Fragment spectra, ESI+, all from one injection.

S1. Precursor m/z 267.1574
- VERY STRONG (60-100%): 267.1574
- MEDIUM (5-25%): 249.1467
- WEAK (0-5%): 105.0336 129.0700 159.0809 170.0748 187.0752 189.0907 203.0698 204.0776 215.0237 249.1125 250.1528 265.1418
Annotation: Composition C13H24NaO4+; not identified further. May be an in-source fragment. Estimated probability 0.95. Retention time: 201 s.
Peaks: 105.0336 C7H5O+ | 129.0700 C10H9+ | 249.1467 C13H22NaO3+ (loss of H2O) | 267.1574 C13H24NaO4+ (precursor)

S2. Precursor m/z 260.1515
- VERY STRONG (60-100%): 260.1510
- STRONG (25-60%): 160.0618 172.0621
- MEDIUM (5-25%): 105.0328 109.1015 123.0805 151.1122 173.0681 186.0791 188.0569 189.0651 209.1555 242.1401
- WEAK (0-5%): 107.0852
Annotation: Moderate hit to 1,N6-Hydroxy-epoxyoctenal-adenine, CCCCCC(O)c1cnc2c3nc[nH]c3ncn12; C13H17N5O as [M+H]+. The formula is firmer than the structure. Retention time: 202 s.
Peaks: 160.0618 C7H6N5+ | 172.0621 C8H6N5+ (loss of C5H12O) | 188.0569 C8H6N5O+ (loss of C5H12) | 260.1510 C13H18N5O+ (precursor)

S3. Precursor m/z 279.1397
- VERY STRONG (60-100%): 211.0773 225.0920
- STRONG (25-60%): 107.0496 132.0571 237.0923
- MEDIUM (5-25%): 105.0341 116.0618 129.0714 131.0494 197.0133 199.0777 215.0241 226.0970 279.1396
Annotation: Composition C19H19O2+; not identified further. Estimated probability 0.99. Retention time: 226 s.
Peaks: 105.0341 C7H5O+ | 107.0496 C7H7O+ | 129.0714 C10H9+ | 131.0494 C9H7O+ | 199.0777 C13H11O2+ (loss of C6H8) | 211.0773 C14H11O2+ (loss of C5H8) | 225.0920 C15H13O2+ (loss of C4H6) | 237.0923 C16H13O2+ (loss of C3H6) | 279.1396 C19H19O2+ (precursor)

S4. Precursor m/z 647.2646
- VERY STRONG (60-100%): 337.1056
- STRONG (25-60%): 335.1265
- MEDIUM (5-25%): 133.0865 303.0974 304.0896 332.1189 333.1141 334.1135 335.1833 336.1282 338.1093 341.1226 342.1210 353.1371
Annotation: Composition C38H40NaO8+; not identified further. Estimated probability 0.95. Retention time: 250 s.
Peaks: 303.0974 C18H16NaO3+
Ranked candidates for C19H20O4 [2M+Na]+: 0.14 O=C1CCc2ccc(O)c(c2)-c2cc(ccc2O)CCC(O)C1 | 0.05 O=C1CCCCc2ccc(O)c(c2)-c2cc(ccc2O)CC1O | 0.81 none of these

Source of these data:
Source given for the study: Homo sapiens
Acquired on: maXis
Preparation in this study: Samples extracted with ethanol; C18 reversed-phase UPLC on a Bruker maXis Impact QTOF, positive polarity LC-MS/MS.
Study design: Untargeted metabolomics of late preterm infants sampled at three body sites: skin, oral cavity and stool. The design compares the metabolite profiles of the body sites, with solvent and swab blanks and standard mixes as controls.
Run details: method: C18 RP-UPLC maXis Impact positive mode
Keywords: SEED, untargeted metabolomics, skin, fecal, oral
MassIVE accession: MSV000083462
